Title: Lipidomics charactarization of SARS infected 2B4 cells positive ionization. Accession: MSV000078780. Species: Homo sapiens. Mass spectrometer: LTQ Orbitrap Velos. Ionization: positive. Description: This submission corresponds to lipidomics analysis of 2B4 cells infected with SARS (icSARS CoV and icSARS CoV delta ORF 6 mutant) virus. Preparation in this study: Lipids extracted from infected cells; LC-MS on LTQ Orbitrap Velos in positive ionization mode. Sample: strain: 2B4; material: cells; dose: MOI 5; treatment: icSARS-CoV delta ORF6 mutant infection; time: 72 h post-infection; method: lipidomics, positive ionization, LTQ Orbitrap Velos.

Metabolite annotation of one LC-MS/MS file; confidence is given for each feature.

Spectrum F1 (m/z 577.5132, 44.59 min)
**W 0-4%** 99.0795; 163.1463; 247.2392; 265.2521; 577.5172 [C37H69O4+ (precursor)]
**M 4-15%** 107.0847 [C8H11+]; 111.1159 [C8H15+]; 137.1314 [C10H17+]; 149.1310 [C11H17+]; 151.1473 [C11H19+]; 165.1624 [C12H21+]
**S 15-50%** 93.0692 [C7H9+]; 97.1004 [C7H13+]; 121.1001 [C9H13+]; 123.1158 [C9H15+]; 135.1156 [C10H15+]
**Vs 50-100%** 95.0848 [C7H11+]; 109.1003 [C8H13+]
Call: C37H69O4+; most likely C37H70O5 as [M+H-H2O]+. No structure assigned.

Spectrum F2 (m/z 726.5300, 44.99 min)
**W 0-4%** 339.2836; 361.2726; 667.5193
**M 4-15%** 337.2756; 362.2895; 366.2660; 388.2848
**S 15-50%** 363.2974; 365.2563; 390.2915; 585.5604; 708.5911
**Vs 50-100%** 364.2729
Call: No confident match or formula.

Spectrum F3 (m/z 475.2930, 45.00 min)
**M 4-15%** 251.0450 [C12H12O4P+]; 475.2909 [C28H44O4P+ (precursor)]
**S 15-50%** 419.2309 [C24H36O4P+ (loss of C4H8)]
**Vs 50-100%** 307.1069 [C16H20O4P+ (loss of C12H24)]; 363.1688 [C20H28O4P+ (loss of C8H16)]
Call: C28H44O4P+; most likely C28H43O4P as [M+H]+. No structure assigned.
Candidates for C28H43O4P [M+H]+, with the chance of each: bis(2,4-ditert-butylphenyl) hydrogen phosphate, CC(C)(C)c1ccc(OP(=O)(O)Oc2ccc(C(C)(C)C)cc2C(C)(C)C)c(C(C)(C)C)c1: 0.36; not listed: 0.64

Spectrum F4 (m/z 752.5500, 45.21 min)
**S 15-50%** 105.0690 [C8H9+]; 109.1002 [C8H13+]; 117.0687 [C9H9+]; 121.1001 [C9H13+]; 131.0845 [C10H11+]; 133.1000 [C10H13+]; 145.0999 [C11H13+]; 267.2851; 294.3134 [C20H40N+]; 295.3164
**Vs 50-100%** 91.0535 [C7H7+]; 93.0692 [C7H9+]; 95.0848 [C7H11+]; 107.0845 [C8H11+]; 119.0846 [C9H11+]; 184.0718 [C5H15NO4P+]; 292.2974 [C20H38N+]; 363.2863 [C23H39O3+]
Call: Precursor ion composition C43H79NO7P+; no structure assigned.

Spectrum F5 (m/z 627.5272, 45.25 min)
**M 4-15%** 107.0846 [C8H11+]; 117.0691 [C9H9+]; 131.0844 [C10H11+]; 135.1160 [C10H15+]; 147.1159 [C11H15+]; 627.5300 [C41H71O4+ (precursor)]
**S 15-50%** 91.0536 [C7H7+]; 93.0693 [C7H9+]; 97.1005 [C7H13+]; 105.0691 [C8H9+]; 109.1002 [C8H13+]; 119.0846 [C9H11+]; 121.1002 [C9H13+]; 123.1160 [C9H15+]; 133.1000 [C10H13+]; 203.1775 [C15H23+]
**Vs 50-100%** 95.0848 [C7H11+]; 341.3019 [C21H41O3+]
Call: C41H71O4+; most likely C41H72O5 as [M+H-H2O]+. No structure assigned.

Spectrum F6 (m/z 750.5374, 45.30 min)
**M 4-15%** 107.0847 [C8H11+]
**S 15-50%** 91.0536 [C7H7+]; 93.0692 [C7H9+]; 95.0848 [C7H11+]; 117.0689 [C9H9+]; 119.0846 [C9H11+]; 121.1002 [C9H13+]; 129.0536 [C6H9O3+]; 131.0844 [C10H11+]; 133.1000 [C10H13+]; 145.0999 [C11H13+]; 266.2819 [C18H36N+]; 294.3132 [C20H40N+]; 364.2577 [C18H39NO4P+]; 392.2887 [C20H43NO4P+]
**Vs 50-100%** 184.0719 [C5H15NO4P+]; 359.2549 [C23H35O3+]; 387.2858 [C25H39O3+]
Call: Composition C43H77NO7P+; not identified further.

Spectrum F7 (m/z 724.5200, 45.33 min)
**M 4-15%** 117.0690 [C9H9+]; 147.1157 [C11H15+]; 157.1000 [C12H13+]; 171.1155 [C13H15+]
**S 15-50%** 93.0692 [C7H9+]; 95.0849 [C7H11+]; 105.0691 [C8H9+]; 107.0847 [C8H11+]; 119.0846 [C9H11+]; 121.1002 [C9H13+]; 129.0536 [C6H9O3+]; 131.0845 [C10H11+]; 133.1001 [C10H13+]; 203.1777 [C15H23+]; 266.2822 [C18H36N+]; 269.2242 [C20H29+]
**Vs 50-100%** 361.2706 [C23H37O3+]; 364.2578 [C18H39NO4P+]
Call: Composition C41H75NO7P+; not identified further.

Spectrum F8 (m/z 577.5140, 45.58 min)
**M 4-15%** 93.0693 [C7H9+]; 107.0846 [C8H11+]; 137.1314 [C10H17+]; 149.1312 [C11H17+]; 151.1469 [C11H19+]; 165.1623 [C12H21+]; 237.2196 [C16H29O+]; 239.2352 [C16H31O+]; 247.2400 [C18H31+]
**S 15-50%** 97.1005 [C7H13+]; 109.1003 [C8H13+]; 111.1160 [C8H15+]; 121.1002 [C9H13+]; 123.1159 [C9H15+]; 135.1157 [C10H15+]; 265.2505 [C18H33O+]
**Vs 50-100%** 95.0849 [C7H11+]; 577.5147 [C37H69O4+ (precursor)]
Call: Composition C37H69O4+; not identified further.

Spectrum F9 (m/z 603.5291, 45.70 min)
**M 4-15%** 107.0847 [C8H11+]; 137.1313 [C10H17+]; 151.1469 [C11H19+]; 153.1262 [C10H17O+]; 163.1469 [C12H19+]; 165.1624 [C12H21+]
**S 15-50%** 93.0692 [C7H9+]; 97.1005 [C7H13+]; 109.1003 [C8H13+]; 111.1159 [C8H15+]; 123.1159 [C9H15+]; 149.1312 [C11H17+]; 247.2398 [C18H31+]
**Vs 50-100%** 95.0849 [C7H11+]; 121.1002 [C9H13+]; 135.1157 [C10H15+]; 265.2505 [C18H33O+]; 603.5298 [C39H71O4+ (precursor)]
Call: C39H71O4+; most likely C39H72O5 as [M+H-H2O]+. No structure assigned.

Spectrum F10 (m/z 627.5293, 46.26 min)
**M 4-15%** 97.1005 [C7H13+]; 107.0846 [C8H11+]; 117.0690 [C9H9+]; 121.1002 [C9H13+]; 123.1158 [C9H15+]; 131.0844 [C10H11+]; 147.1155 [C11H15+]; 395.3118 [C24H43O4+]
**S 15-50%** 91.0536 [C7H7+]; 93.0692 [C7H9+]; 95.0848 [C7H11+]; 105.0690 [C8H9+]; 109.1003 [C8H13+]; 119.0846 [C9H11+]; 133.1000 [C10H13+]; 203.1776 [C15H23+]; 627.5299 [C41H71O4+ (precursor)]
**Vs 50-100%** 341.3019 [C21H41O3+]
Call: C41H71O4+; most likely C41H72O5 as [M+H-H2O]+. No structure assigned.

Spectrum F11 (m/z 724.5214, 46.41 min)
**M 4-15%** 93.0693 [C7H9+]; 95.0849 [C7H11+]; 105.0691 [C8H9+]; 107.0847 [C8H11+]; 117.0690 [C9H9+]; 121.1001 [C9H13+]; 131.0844 [C10H11+]; 147.1155 [C11H15+]; 157.0999 [C12H13+]; 171.1153 [C13H15+]; 269.2244 [C20H29+]
**S 15-50%** 119.0846 [C9H11+]; 129.0535 [C6H9O3+]; 133.1001 [C10H13+]; 203.1777 [C15H23+]; 266.2822 [C18H36N+]
**Vs 50-100%** 361.2705 [C23H37O3+]; 364.2578 [C18H39NO4P+]
Call: Composition C41H75NO7P+; not identified further.

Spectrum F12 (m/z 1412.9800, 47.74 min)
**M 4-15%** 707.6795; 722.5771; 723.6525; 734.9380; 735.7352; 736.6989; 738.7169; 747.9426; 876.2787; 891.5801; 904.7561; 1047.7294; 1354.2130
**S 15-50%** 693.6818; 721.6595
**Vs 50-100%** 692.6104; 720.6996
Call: Not annotated.

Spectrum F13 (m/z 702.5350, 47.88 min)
**W 0-4%** 93.0691; 107.0849; 111.1161; 184.0723; 247.2398
**M 4-15%** 95.0849 [C7H11+]; 97.1006 [C7H13+]; 109.1004 [C8H13+]; 121.1003 [C9H13+]; 123.1159 [C9H15+]; 135.1158 [C10H15+]; 149.1315 [C11H17+]; 265.2508 [C18H33O+]; 292.2964 [C20H38N+]
**S 15-50%** 266.2823 [C18H36N+]; 313.2714 [C19H37O3+]; 364.2579 [C18H39NO4P+]
**Vs 50-100%** 339.2870 [C21H39O3+]
Call: C39H77NO7P+; most likely C39H76NO7P as [M+H]+. No structure assigned.

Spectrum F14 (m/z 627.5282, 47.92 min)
**M 4-15%** 93.0692 [C7H9+]; 97.1006 [C7H13+]; 107.0847 [C8H11+]; 117.0691 [C9H9+]; 121.1003 [C9H13+]; 123.1160 [C9H15+]; 131.0847 [C10H11+]; 147.1156 [C11H15+]; 395.3127 [C24H43O4+]
**S 15-50%** 91.0537 [C7H7+]; 95.0849 [C7H11+]; 105.0691 [C8H9+]; 109.1004 [C8H13+]; 119.0847 [C9H11+]; 133.1002 [C10H13+]; 203.1778 [C15H23+]; 627.5303 [C41H71O4+ (precursor)]
**Vs 50-100%** 341.3022 [C21H41O3+]
Call: C41H71O4+; most likely C41H72O5 as [M+H-H2O]+. No structure assigned.

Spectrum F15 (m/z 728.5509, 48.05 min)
**W 0-4%** 139.1104; 163.1470; 310.3087
**M 4-15%** 93.0692 [C7H9+]; 97.1005 [C7H13+]; 107.0847 [C8H11+]; 109.1003 [C8H13+]; 111.1159 [C8H15+]; 121.1003 [C9H13+]; 123.1159 [C9H15+]; 135.1156 [C10H15+]; 149.1311 [C11H17+]; 247.2407 [C18H31+]; 265.2503 [C18H33O+]
**S 15-50%** 95.0849 [C7H11+]; 292.2975 [C20H38N+]; 390.2732 [C20H41NO4P+]
**Vs 50-100%** 339.2866 [C21H39O3+]
Call: C41H79NO7P+; most likely C41H78NO7P as [M+H]+. No structure assigned. Likely class: Glycerophospholipids.

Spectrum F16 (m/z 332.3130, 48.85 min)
**W 0-4%** 118.0854 [C5H12NO2+]; 270.2763 [C17H36NO+ (loss of C2H6O2)]; 314.3031 [C19H40NO2+ (loss of H2O)]
**S 15-50%** 122.0802 [C4H12NO3+]; 284.2925 [C18H38NO+ (loss of CH4O2)]
**Vs 50-100%** 332.3131 [C19H42NO3+ (precursor)]
Call: Tentative composition C19H42NO3+.

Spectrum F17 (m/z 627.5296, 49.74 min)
**M 4-15%** 93.0693 [C7H9+]; 97.1006 [C7H13+]; 107.0847 [C8H11+]; 121.1003 [C9H13+]; 123.1160 [C9H15+]; 131.0845 [C10H11+]; 147.1158 [C11H15+]; 171.1155 [C13H15+]; 395.3120 [C24H43O4+]
**S 15-50%** 91.0537 [C7H7+]; 95.0849 [C7H11+]; 105.0691 [C8H9+]; 109.1005 [C8H13+]; 119.0847 [C9H11+]; 133.1002 [C10H13+]; 203.1779 [C15H23+]; 627.5295 [C41H71O4+ (precursor)]
**Vs 50-100%** 341.3023 [C21H41O3+]
Call: C41H71O4+; most likely C41H72O5 as [M+H-H2O]+. No structure assigned.

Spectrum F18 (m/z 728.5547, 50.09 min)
**W 0-4%** 97.1003; 121.1002; 263.2341
**M 4-15%** 95.0849 [C7H11+]; 109.1003 [C8H13+]; 294.3132 [C20H40N+]; 365.3021 [C23H41O3+]; 390.2735 [C20H41NO4P+]
**S 15-50%** 339.2868 [C21H39O3+]; 392.2894 [C20H43NO4P+]
**Vs 50-100%** 337.2709 [C21H37O3+]
Call: Composition C41H79NO7P+; not identified further. Likely class: Glycerophospholipids.

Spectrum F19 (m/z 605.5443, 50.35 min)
**W 0-4%** 117.9872
**M 4-15%** 93.0692 [C7H9+]; 137.1321 [C10H17+]; 149.1313 [C11H17+]; 151.1470 [C11H19+]; 247.2397 [C18H31+]; 267.2647; 386.7170; 543.8206
**S 15-50%** 97.1005 [C7H13+]; 109.1003 [C8H13+]; 111.1159 [C8H15+]; 121.1000 [C9H13+]; 123.1162 [C9H15+]; 135.1154 [C10H15+]; 265.2499 [C18H33O+]
**Vs 50-100%** 95.0849 [C7H11+]; 605.5451 [C39H73O4+ (precursor)]
Call: C39H73O4+; most likely C39H74O5 as [M+H-H2O]+. No structure assigned.

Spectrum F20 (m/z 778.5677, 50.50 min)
**W 0-4%** 117.0689; 145.0998; 147.1155
**M 4-15%** 91.0536 [C7H7+]; 93.0692 [C7H9+]; 95.0848 [C7H11+]; 105.0691 [C8H9+]; 107.0847 [C8H11+]; 109.1003 [C8H13+]; 119.0846 [C9H11+]; 121.1001 [C9H13+]; 131.0844 [C10H11+]; 133.1004 [C10H13+]; 135.1154 [C10H15+]
**S 15-50%** 184.0719 [C5H15NO4P+]; 294.3129 [C20H40N+]; 392.2886 [C20H43NO4P+]
**Vs 50-100%** 387.2856 [C25H39O3+]
Call: Composition C45H81NO7P+; not identified further. Likely class: Glycerophospholipids.

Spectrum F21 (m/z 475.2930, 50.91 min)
**W 0-4%** 475.2928 [C28H44O4P+ (precursor)]
**M 4-15%** 251.0446 [C12H12O4P+]
**S 15-50%** 419.2307 [C24H36O4P+ (loss of C4H8)]
**Vs 50-100%** 307.1068 [C16H20O4P+ (loss of C12H24)]; 363.1687 [C20H28O4P+ (loss of C8H16)]
Call: C28H44O4P+; most likely C28H43O4P as [M+H]+. No structure assigned.
Candidates for C28H43O4P [M+H]+, with the chance of each: bis(2,4-ditert-butylphenyl) hydrogen phosphate, CC(C)(C)c1ccc(OP(=O)(O)Oc2ccc(C(C)(C)C)cc2C(C)(C)C)c(C(C)(C)C)c1: 0.36; not listed: 0.64

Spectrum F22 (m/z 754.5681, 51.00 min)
**W 0-4%** 91.0536; 119.0846; 123.1159; 131.0845; 133.1003; 135.1157; 163.1468; 184.0721; 364.2573
**M 4-15%** 93.0692 [C7H9+]; 95.0849 [C7H11+]; 107.0847 [C8H11+]; 109.1003 [C8H13+]; 121.1003 [C9H13+]; 294.3131 [C20H40N+]; 391.3176 [C25H43O3+]
**S 15-50%** 392.2891 [C20H43NO4P+]
**Vs 50-100%** 363.2863 [C23H39O3+]
Call: Composition C43H81NO7P+; not identified further.

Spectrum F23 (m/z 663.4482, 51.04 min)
**M 4-15%** 663.4466 [C42H64O4P+ (precursor)]
**S 15-50%** 439.1997 [C26H32O4P+]; 607.3862 [C38H56O4P+ (loss of C4H8)]
**Vs 50-100%** 495.2613 [C30H40O4P+ (loss of C12H24)]; 551.3239 [C34H48O4P+ (loss of C8H16)]
Call: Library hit: Tris(2,4-di-tert-butylphenyl)phosphate; C42H63O4P; [M+H]+; CC(C)(C)c1cc(C(C)(C)C)ccc1OP(=O)(Oc1ccc(C(C)(C)C)cc1C(C)(C)C)Oc1ccc(C(C)(C)C)cc1C(C)(C)C.

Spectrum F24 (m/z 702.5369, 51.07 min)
**W 0-4%** 95.0850; 97.1005; 109.1004; 121.1002; 135.1158; 247.2402; 265.2505; 313.2708
**M 4-15%** 184.0720 [C5H15NO4P+]; 266.2820 [C18H36N+]; 311.2554 [C19H35O3+]
**S 15-50%** 364.2578 [C18H39NO4P+]
**Vs 50-100%** 339.2868 [C21H39O3+]
Call: C39H77NO7P+; most likely C39H76NO7P as [M+H]+. No structure assigned.

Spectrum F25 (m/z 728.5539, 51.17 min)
**W 0-4%** 107.0849; 364.2593
**M 4-15%** 95.0849 [C7H11+]; 97.1006 [C7H13+]; 109.1005 [C8H13+]; 121.1004 [C9H13+]; 123.1160 [C9H15+]; 135.1157 [C10H15+]; 149.1313 [C11H17+]; 184.0720 [C5H15NO4P+]; 265.2506 [C18H33O+]; 292.2980 [C20H38N+]; 294.3129 [C20H40N+]; 365.3026 [C23H41O3+]
**S 15-50%** 390.2735 [C20H41NO4P+]; 392.2891 [C20H43NO4P+]
**Vs 50-100%** 337.2712 [C21H37O3+]; 339.2870 [C21H39O3+]
Call: C41H79NO7P+; most likely C41H78NO7P as [M+H]+. No structure assigned.

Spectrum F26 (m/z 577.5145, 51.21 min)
**M 4-15%** 93.0692 [C7H9+]; 107.0848 [C8H11+]; 111.1160 [C8H15+]; 137.1313 [C10H17+]; 149.1312 [C11H17+]; 151.1470 [C11H19+]; 163.1467 [C12H19+]; 239.2352 [C16H31O+]; 247.2401 [C18H31+]; 521.3141
**S 15-50%** 97.1005 [C7H13+]; 109.1004 [C8H13+]; 121.1002 [C9H13+]; 123.1159 [C9H15+]; 135.1157 [C10H15+]; 265.2506 [C18H33O+]
**Vs 50-100%** 95.0849 [C7H11+]; 577.5145 [C37H69O4+ (precursor)]
Call: Composition C37H69O4+; not identified further.

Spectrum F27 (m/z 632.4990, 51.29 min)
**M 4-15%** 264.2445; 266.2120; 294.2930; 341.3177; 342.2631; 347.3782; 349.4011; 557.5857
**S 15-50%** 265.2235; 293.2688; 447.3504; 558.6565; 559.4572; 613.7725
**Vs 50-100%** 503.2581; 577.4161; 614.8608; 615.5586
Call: No annotation.

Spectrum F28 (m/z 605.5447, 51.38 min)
**M 4-15%** 93.0694 [C7H9+]; 107.0846 [C8H11+]; 137.1313 [C10H17+]; 149.1312 [C11H17+]; 151.1469 [C11H19+]; 163.1465 [C12H19+]; 165.1624 [C12H21+]; 247.2399 [C18H31+]; 267.2662 [C18H35O+]
**S 15-50%** 97.1005 [C7H13+]; 109.1004 [C8H13+]; 111.1160 [C8H15+]; 121.1002 [C9H13+]; 123.1160 [C9H15+]; 135.1157 [C10H15+]; 265.2505 [C18H33O+]
**Vs 50-100%** 95.0849 [C7H11+]; 605.5452 [C39H73O4+ (precursor)]
Call: C39H73O4+; most likely C39H74O5 as [M+H-H2O]+. No structure assigned.

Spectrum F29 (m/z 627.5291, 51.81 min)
**M 4-15%** 107.0847 [C8H11+]; 117.0690 [C9H9+]; 131.0845 [C10H11+]; 147.1156 [C11H15+]; 627.5296 [C41H71O4+ (precursor)]
**S 15-50%** 91.0536 [C7H7+]; 93.0692 [C7H9+]; 97.1005 [C7H13+]; 105.0691 [C8H9+]; 109.1003 [C8H13+]; 119.0847 [C9H11+]; 121.1003 [C9H13+]; 123.1159 [C9H15+]; 133.1001 [C10H13+]; 203.1777 [C15H23+]; 515.3611
**Vs 50-100%** 95.0849 [C7H11+]; 341.3021 [C21H41O3+]
Call: C41H71O4+; most likely C41H72O5 as [M+H-H2O]+. No structure assigned.
